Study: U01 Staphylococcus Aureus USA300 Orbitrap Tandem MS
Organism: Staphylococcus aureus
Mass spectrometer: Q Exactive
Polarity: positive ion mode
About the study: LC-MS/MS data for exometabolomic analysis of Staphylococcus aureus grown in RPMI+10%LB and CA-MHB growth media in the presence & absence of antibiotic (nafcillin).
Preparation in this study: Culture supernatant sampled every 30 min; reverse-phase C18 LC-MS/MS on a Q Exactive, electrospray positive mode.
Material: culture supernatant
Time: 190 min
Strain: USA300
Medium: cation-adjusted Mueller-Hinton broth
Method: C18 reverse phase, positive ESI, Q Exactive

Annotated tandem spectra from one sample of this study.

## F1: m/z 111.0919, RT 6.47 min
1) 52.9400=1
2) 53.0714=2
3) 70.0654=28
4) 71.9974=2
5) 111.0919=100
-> Composition C6H11N2+; not identified further.
Assigned peaks: m/z 70.0654 C4H8N+ (loss of C2H3N) | m/z 111.0919 C6H11N2+ (precursor)

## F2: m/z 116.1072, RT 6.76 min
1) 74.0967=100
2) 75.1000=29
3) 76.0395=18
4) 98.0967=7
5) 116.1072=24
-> Composition C6H14NO+; not identified further.
Assigned peaks: m/z 74.0967 C4H12N+ (loss of C2H2O) | m/z 98.0967 C6H12N+ (loss of H2O) | m/z 116.1072 C6H14NO+ (precursor)

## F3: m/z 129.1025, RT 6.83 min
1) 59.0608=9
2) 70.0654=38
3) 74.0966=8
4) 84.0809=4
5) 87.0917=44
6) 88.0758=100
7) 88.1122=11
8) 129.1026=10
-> Composition C6H13N2O+; not identified further.
Assigned peaks: m/z 59.0608 C2H7N2+ (loss of C4H6O) | m/z 70.0654 C4H8N+ (loss of C2H5NO) | m/z 74.0966 C4H12N+ (loss of C2HNO) | m/z 87.0917 C4H11N2+ (loss of C2H2O) | m/z 88.0758 C4H10NO+ (loss of C2H3N) | m/z 129.1026 C6H13N2O+ (precursor)

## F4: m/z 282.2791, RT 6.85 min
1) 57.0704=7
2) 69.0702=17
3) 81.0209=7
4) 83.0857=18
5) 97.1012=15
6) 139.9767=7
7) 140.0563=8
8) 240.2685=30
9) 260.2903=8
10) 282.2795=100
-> Composition C18H36NO+; not identified further.
Structure candidates for C18H35NO [M+H]+, most likely first: CCCCCCC=CCCCCCCCCNC(C)=O (in silico), p=0.10 | other, p=0.90
Assigned peaks: m/z 57.0704 C4H9+ | m/z 69.0702 C5H9+ | m/z 83.0857 C6H11+ | m/z 97.1012 C7H13+ | m/z 240.2685 C16H34N+ (loss of C2H2O) | m/z 282.2795 C18H36NO+ (precursor)

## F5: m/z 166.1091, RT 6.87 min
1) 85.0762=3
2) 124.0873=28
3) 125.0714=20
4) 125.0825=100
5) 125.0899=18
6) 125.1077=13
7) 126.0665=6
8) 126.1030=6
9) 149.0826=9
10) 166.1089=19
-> Composition C7H12N5+; not identified further.
Assigned peaks: m/z 124.0873 C6H10N3+ (loss of CH2N2) | m/z 125.0825 C5H9N4+ (loss of C2H3N) | m/z 126.1030 C6H12N3+ (loss of CN2) | m/z 149.0826 C7H9N4+ (loss of NH3) | m/z 166.1089 C7H12N5+ (precursor)

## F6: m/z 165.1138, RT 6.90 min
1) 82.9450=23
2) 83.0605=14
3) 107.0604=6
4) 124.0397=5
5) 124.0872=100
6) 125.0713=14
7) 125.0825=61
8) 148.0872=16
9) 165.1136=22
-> Composition C8H13N4+; not identified further.
Assigned peaks: m/z 83.0605 C4H7N2+ (loss of C4H6N2) | m/z 107.0604 C6H7N2+ (loss of C2H6N2) | m/z 124.0872 C6H10N3+ (loss of C2H3N) | m/z 125.0825 C5H9N4+ (loss of C3H4) | m/z 148.0872 C8H10N3+ (loss of NH3) | m/z 165.1136 C8H13N4+ (precursor)

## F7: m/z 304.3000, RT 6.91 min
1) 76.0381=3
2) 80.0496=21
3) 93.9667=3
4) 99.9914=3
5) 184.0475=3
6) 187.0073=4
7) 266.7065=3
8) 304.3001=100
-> Composition C21H38N+; not identified further.
Assigned peaks: m/z 80.0496 C5H6N+ | m/z 304.3001 C21H38N+ (precursor)

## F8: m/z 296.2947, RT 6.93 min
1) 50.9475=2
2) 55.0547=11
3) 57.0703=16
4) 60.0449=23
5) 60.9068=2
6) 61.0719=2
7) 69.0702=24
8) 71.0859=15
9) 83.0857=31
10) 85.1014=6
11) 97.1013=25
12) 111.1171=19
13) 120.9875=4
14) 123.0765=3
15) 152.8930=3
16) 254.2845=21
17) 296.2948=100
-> Composition C19H38NO+; not identified further.
Assigned peaks: m/z 55.0547 C4H7+ | m/z 57.0703 C4H9+ | m/z 60.0449 C2H6NO+ | m/z 69.0702 C5H9+ | m/z 71.0859 C5H11+ | m/z 83.0857 C6H11+ | m/z 85.1014 C6H13+ | m/z 97.1013 C7H13+ | m/z 111.1171 C8H15+ | m/z 254.2845 C17H36N+ (loss of C2H2O) | m/z 296.2948 C19H38NO+ (precursor)

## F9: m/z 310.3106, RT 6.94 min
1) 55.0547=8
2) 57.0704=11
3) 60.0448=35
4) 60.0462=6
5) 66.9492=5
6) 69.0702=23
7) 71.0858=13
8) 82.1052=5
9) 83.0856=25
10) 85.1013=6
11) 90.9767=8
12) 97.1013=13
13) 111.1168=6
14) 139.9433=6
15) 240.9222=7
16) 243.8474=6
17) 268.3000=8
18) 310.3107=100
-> Composition C20H40NO+; not identified further.
Structure candidates for C20H39NO [M+H]+, most likely first: N-[(Z)-octadec-9-enyl]acetamide, CCCCCCCCC=CCCCCCCCCNC(C)=O, p=0.30 | other, p=0.70
Assigned peaks: m/z 55.0547 C4H7+ | m/z 57.0704 C4H9+ | m/z 60.0448 C2H6NO+ | m/z 69.0702 C5H9+ | m/z 71.0858 C5H11+ | m/z 83.0856 C6H11+ | m/z 85.1013 C6H13+ | m/z 97.1013 C7H13+ | m/z 111.1168 C8H15+ | m/z 268.3000 C18H38N+ (loss of C2H2O) | m/z 310.3107 C20H40NO+ (precursor)
